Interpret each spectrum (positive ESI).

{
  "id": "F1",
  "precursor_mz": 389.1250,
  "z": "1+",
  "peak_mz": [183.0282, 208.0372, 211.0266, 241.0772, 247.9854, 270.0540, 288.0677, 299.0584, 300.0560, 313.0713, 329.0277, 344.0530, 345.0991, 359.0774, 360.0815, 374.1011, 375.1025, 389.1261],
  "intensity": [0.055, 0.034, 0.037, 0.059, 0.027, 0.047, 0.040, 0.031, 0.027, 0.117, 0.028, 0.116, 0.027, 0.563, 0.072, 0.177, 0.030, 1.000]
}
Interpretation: [M+H]+ of C20H20O8. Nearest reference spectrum 3'-Demethylnobiletin, COc1ccc(-c2cc(=O)c3c(OC)c(OC)c(OC)c(OC)c3o2)cc1O; the fit is partial, so an isomer is as likely. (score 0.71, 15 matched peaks). RT = 274 s.
Annotated peaks: 389.1261 = precursor; 359.0774 = C18H15O8+ loss of C2H6; 313.0713 = C17H13O6+ loss of C3H8O2; 183.0282 = C8H7O5+

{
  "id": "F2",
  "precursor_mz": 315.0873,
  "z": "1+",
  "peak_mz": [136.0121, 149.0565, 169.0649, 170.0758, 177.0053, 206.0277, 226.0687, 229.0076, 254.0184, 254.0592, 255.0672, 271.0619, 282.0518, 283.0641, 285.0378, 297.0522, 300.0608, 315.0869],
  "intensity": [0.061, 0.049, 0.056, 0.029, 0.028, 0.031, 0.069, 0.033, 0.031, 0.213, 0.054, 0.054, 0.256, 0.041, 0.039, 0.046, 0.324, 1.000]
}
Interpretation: C17H15O6+; most likely C17H14O6 as [M+H]+. No structure assigned. Confidence 0.92. RT = 286 s.
Annotated peaks: 315.0869 = precursor; 285.0378 = C15H9O6+ loss of C2H6; 169.0649 = C12H9O+

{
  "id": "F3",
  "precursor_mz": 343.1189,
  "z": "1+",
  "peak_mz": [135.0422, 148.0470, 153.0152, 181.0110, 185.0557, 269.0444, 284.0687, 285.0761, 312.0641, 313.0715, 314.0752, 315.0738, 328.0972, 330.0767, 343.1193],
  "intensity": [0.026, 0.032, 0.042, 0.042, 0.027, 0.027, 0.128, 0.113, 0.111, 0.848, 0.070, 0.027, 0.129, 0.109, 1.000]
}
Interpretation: Tentative: 6-Demethoxytangeretin (C19H18O6, [M+H]+), COc1ccc(-c2cc(=O)c3c(OC)cc(OC)c(OC)c3o2)cc1, or a close isomer. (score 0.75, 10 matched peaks). RT = 294 s.
Annotated peaks: 343.1193 = precursor; 313.0715 = C17H13O6+ loss of C2H6; 285.0761 = C16H13O5+ loss of C3H6O; 181.0110 = C8H5O5+; 135.0422 = C8H7O2+

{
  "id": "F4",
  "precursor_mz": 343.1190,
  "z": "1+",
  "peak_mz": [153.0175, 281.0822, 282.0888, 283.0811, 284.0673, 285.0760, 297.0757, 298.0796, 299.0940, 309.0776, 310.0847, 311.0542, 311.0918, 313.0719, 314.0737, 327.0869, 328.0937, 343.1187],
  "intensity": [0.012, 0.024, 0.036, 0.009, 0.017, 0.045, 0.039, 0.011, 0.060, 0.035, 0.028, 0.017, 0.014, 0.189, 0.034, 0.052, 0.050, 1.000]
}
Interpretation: Neutral formula C19H18O6 ([M+H]+); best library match Scutellarein tetramethyl ether, SMILES COc1ccc(-c2cc(=O)c3c(OC)c(OC)c(OC)cc3o2)cc1. RT = 320 s.
Annotated peaks: 343.1187 = precursor; 327.0869 = C18H15O6+ loss of CH4; 313.0719 = C17H13O6+ loss of C2H6; 311.0918 = C18H15O5+ loss of CH4O; 309.0776 = C18H13O5+ loss of CH6O; 297.0757 = C17H13O5+ loss of C2H6O; 285.0760 = C16H13O5+ loss of C3H6O; 281.0822 = C17H13O4+ loss of C2H6O2; 153.0175 = C7H5O4+

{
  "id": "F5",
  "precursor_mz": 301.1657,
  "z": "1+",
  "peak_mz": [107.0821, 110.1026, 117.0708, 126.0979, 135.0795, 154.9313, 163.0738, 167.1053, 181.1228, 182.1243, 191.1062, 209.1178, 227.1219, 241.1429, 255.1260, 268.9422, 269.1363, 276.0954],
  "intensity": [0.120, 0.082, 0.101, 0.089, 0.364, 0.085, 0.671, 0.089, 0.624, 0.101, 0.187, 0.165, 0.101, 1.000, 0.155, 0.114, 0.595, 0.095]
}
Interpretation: C15H25O6+; most likely C15H24O6 as [M+H]+. No structure assigned. Confidence 0.94. RT = 342 s.
Annotated peaks: 269.1363 = C14H21O5+ loss of CH4O; 241.1429 = C13H21O4+ loss of C2H4O2; 209.1178 = C12H17O3+ loss of C3H8O3; 191.1062 = C12H15O2+; 181.1228 = C11H17O2+; 167.1053 = C10H15O2+; 163.0738 = C10H11O2+; 135.0795 = C9H11O+; 117.0708 = C9H9+

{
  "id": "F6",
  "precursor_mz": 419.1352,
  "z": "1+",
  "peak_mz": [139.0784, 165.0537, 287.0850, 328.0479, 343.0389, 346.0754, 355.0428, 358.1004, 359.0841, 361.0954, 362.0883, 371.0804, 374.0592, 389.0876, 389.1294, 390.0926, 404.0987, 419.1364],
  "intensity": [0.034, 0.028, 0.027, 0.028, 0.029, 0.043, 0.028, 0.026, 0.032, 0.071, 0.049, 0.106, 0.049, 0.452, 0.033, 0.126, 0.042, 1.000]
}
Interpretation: C21H23O9+; most likely C21H22O9 as [M+H]+. No structure assigned. Confidence 0.90. RT = 342 s.
Candidates for C21H22O9 [M+H]+, with the chance of each: Natsudaidain, COc1ccc(-c2oc3c(OC)c(OC)c(OC)c(OC)c3c(=O)c2O)cc1OC, p=0.20; COc1ccc(-c2oc3c(OC)c(OC)c(OC)c(O)c3c(=O)c2OC)cc1OC, p=0.06; none of these, p=0.74
Annotated peaks: 419.1364 = precursor; 389.0876 = C19H17O9+ loss of C2H6; 165.0537 = C9H9O3+

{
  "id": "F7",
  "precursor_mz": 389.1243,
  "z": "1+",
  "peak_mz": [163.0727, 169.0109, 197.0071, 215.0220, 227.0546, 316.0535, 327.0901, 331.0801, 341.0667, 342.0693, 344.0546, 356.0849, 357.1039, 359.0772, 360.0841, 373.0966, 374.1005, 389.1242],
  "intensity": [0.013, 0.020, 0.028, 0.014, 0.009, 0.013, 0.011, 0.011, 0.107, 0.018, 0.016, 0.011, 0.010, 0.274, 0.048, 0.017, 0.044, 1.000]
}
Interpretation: 5-Demethylnobiletin, C20H20O8, [M+H]+, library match (level 2). SMILES COc1ccc(-c2cc(=O)c3c(O)c(OC)c(OC)c(OC)c3o2)cc1OC. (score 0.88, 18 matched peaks). RT = 363 s.
Annotated peaks: 389.1242 = precursor; 359.0772 = C18H15O8+ loss of C2H6; 341.0667 = C18H13O7+ loss of C2H8O; 331.0801 = C17H15O7+ loss of C3H6O; 227.0546 = C10H11O6+; 197.0071 = C8H5O6+; 169.0109 = C7H5O5+

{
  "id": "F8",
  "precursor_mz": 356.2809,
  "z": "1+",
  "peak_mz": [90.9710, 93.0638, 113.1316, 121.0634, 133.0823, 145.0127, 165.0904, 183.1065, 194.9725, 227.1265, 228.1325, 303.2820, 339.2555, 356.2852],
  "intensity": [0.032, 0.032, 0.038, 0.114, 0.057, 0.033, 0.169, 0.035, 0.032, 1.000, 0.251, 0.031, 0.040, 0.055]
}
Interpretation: C20H38NO4+; most likely C20H34O4 as [M+NH4]+. No structure assigned. Class: Benzene and substituted derivatives. Confidence 0.96. RT = 450 s.
Candidates for C20H34O4 [M+NH4]+, with the chance of each: CC(C)(C)CC(C)(C)c1ccc(OCCOCCOCCO)cc1, p=0.55; none of these, p=0.45
Annotated peaks: 227.1265 = C12H19O4+; 165.0904 = C10H13O2+; 121.0634 = C8H9O+

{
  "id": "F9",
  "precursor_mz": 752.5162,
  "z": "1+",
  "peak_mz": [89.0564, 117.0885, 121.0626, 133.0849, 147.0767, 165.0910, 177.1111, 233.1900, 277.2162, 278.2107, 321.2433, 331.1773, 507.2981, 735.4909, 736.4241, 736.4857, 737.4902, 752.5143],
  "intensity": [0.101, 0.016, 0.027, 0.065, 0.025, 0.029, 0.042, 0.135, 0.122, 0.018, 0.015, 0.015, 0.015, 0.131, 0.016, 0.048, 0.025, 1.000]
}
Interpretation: Composition C38H74NO13+; not identified further. Confidence 0.99. RT = 457 s.
Annotated peaks: 752.5143 = precursor; 736.4857 = C37H70NO13+ loss of CH4; 735.4909 = C38H71O13+ loss of NH3; 321.2433 = C20H33O3+; 278.2107 = C17H28NO2+; 277.2162 = C18H29O2+; 233.1900 = C16H25O+; 177.1111 = C8H17O4+; 165.0910 = C10H13O2+; 133.0849 = C6H13O3+

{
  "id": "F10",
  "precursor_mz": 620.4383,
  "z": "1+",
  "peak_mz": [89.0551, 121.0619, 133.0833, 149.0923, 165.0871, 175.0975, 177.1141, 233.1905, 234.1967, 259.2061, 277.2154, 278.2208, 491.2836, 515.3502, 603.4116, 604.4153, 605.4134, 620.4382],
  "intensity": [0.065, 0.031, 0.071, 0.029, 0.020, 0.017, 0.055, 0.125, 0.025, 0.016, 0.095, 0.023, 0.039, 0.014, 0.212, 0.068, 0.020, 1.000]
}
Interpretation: Composition C32H62NO10+; not identified further. Confidence 0.99. RT = 483 s.
Annotated peaks: 620.4382 = precursor; 603.4116 = C32H59O10+ loss of NH3; 491.2836 = C24H43O10+; 277.2154 = C18H29O2+; 259.2061 = C18H27O+; 233.1905 = C16H25O+; 175.0975 = C8H15O4+

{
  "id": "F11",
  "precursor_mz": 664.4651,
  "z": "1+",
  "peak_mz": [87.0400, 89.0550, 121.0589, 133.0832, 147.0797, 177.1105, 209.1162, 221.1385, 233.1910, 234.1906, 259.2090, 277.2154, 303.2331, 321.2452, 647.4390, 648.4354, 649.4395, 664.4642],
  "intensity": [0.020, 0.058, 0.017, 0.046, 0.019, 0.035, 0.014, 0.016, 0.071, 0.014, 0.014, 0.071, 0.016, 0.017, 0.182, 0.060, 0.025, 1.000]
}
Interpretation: Composition C34H66NO11+; not identified further. Class: Benzene and substituted derivatives. Confidence 0.99. RT = 485 s.
Annotated peaks: 664.4642 = precursor; 648.4354 = C33H62NO11+ loss of CH4; 647.4390 = C34H63O11+ loss of NH3; 303.2331 = C20H31O2+; 277.2154 = C18H29O2+; 233.1910 = C16H25O+; 221.1385 = C10H21O5+; 209.1162 = C12H17O3+; 177.1105 = C8H17O4+; 147.0797 = C10H11O+

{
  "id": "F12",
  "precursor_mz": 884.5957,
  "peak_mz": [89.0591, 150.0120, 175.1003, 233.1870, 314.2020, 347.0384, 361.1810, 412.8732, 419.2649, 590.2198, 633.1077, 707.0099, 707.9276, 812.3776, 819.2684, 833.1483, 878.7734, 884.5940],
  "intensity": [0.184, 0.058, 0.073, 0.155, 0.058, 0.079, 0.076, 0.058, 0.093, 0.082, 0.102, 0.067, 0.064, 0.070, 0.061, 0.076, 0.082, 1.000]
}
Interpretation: No confident match or formula. RT = 507 s

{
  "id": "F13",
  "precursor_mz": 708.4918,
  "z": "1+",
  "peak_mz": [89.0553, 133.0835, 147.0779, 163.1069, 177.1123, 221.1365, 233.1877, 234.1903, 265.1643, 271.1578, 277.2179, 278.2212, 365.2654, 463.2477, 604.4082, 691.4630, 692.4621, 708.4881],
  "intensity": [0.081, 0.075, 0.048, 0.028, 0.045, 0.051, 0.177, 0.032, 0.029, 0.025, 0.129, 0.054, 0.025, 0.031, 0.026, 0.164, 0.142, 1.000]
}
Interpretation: Composition C36H70NO12+; not identified further. Confidence 0.98. RT = 519 s.
Annotated peaks: 708.4881 = precursor; 692.4621 = C35H66NO12+ loss of CH4; 691.4630 = C36H67O12+ loss of NH3; 604.4082 = C31H58NO10+; 463.2477 = C22H39O10+; 365.2654 = C22H37O4+; 277.2179 = C18H29O2+; 265.1643 = C12H25O6+; 233.1877 = C16H25O+; 221.1365 = C10H21O5+; 177.1123 = C8H17O4+

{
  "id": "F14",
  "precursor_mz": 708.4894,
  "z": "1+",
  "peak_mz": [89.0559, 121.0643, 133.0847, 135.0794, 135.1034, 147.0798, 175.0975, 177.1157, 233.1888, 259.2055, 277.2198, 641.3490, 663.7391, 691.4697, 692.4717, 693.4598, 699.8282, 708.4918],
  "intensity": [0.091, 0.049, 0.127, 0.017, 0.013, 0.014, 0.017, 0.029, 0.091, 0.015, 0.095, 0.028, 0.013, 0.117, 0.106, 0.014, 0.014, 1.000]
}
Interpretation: Composition C36H70NO12+; not identified further. Confidence 0.98. RT = 522 s.
Annotated peaks: 708.4918 = precursor; 259.2055 = C18H27O+; 233.1888 = C16H25O+; 175.0975 = C8H15O4+; 147.0798 = C10H11O+; 135.0794 = C9H11O+; 133.0847 = C6H13O3+; 121.0643 = C8H9O+

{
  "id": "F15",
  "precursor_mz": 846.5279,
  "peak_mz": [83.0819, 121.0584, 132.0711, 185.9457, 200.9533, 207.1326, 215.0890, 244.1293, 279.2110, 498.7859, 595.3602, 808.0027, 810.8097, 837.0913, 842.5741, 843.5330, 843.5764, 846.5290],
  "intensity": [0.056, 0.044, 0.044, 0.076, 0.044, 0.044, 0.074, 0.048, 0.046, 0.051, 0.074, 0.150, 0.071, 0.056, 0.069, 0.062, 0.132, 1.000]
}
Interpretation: Unknown. RT = 548 s

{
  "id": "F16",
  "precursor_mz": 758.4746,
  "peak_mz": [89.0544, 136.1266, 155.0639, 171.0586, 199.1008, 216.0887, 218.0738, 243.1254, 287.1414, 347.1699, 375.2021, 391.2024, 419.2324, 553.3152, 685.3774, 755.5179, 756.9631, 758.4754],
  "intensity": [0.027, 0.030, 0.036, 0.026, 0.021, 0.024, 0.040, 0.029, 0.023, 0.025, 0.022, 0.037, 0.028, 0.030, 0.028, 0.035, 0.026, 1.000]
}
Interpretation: No confident match or formula. RT = 574 s

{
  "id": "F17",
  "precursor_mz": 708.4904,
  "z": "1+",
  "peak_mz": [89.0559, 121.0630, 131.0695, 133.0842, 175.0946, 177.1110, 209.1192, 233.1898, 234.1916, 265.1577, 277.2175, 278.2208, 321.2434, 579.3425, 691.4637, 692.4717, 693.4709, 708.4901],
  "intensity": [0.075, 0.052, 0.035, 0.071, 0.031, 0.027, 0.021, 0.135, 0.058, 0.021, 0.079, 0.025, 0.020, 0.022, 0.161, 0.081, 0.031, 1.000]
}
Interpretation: C36H70NO12+; most likely C36H66O12 as [M+NH4]+. No structure assigned. Confidence 0.95. RT = 588 s.
Candidates for C36H66O12 [M+NH4]+, with the chance of each: Octoxynol-11, CC(C)(C)CC(C)(C)c1ccc(OCCOCCOCCOCCOCCOCCOCCOCCOCCOCCOCCO)cc1, p=0.51; CCCCCCCCc1ccc(OCCOCCOCCOCCOCCOCCOCCOCCOCCOCCOCCO)cc1, p=0.11; none of these, p=0.38
Annotated peaks: 708.4901 = precursor; 691.4637 = C36H67O12+ loss of NH3; 277.2175 = C18H29O2+; 265.1577 = C19H21O+; 233.1898 = C16H25O+; 177.1110 = C8H17O4+; 175.0946 = C8H15O4+; 133.0842 = C6H13O3+; 131.0695 = C6H11O3+; 121.0630 = C8H9O+

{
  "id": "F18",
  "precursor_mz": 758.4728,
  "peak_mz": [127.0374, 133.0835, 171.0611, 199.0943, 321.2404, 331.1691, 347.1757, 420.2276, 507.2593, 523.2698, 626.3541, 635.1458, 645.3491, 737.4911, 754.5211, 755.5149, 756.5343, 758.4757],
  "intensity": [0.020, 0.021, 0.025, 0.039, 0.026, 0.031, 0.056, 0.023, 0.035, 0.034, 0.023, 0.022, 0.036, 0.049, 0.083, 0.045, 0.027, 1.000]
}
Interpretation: No confident match or formula. RT = 609 s

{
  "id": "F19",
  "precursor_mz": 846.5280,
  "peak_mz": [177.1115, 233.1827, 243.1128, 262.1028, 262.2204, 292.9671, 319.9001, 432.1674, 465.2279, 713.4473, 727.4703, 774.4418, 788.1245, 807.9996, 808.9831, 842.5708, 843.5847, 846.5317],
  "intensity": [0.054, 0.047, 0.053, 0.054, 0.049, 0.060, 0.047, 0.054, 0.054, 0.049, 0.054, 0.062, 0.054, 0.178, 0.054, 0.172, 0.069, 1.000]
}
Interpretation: No confident match or formula. RT = 612 s

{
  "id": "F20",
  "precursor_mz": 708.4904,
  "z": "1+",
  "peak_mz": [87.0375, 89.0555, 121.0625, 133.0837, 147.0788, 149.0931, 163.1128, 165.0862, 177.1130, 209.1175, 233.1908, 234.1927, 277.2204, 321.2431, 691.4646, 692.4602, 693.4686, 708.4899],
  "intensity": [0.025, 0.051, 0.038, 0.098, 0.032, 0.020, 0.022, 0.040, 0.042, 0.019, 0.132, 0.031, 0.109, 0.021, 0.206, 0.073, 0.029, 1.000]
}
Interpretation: Composition C36H70NO12+; not identified further. Confidence 0.98. RT = 618 s.
Annotated peaks: 708.4899 = precursor; 692.4602 = C35H66NO12+ loss of CH4; 691.4646 = C36H67O12+ loss of NH3; 321.2431 = C20H33O3+; 233.1908 = C16H25O+; 209.1175 = C12H17O3+; 177.1130 = C8H17O4+; 147.0788 = C10H11O+

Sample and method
Organism: Citrus sinensis
Mass spectrometer: maXis 4G
This injection: material: leaf; extract: ethanol (100%)
Project: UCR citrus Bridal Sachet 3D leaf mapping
Tags: citrus, orange, HLB, greening, leaf
Accession: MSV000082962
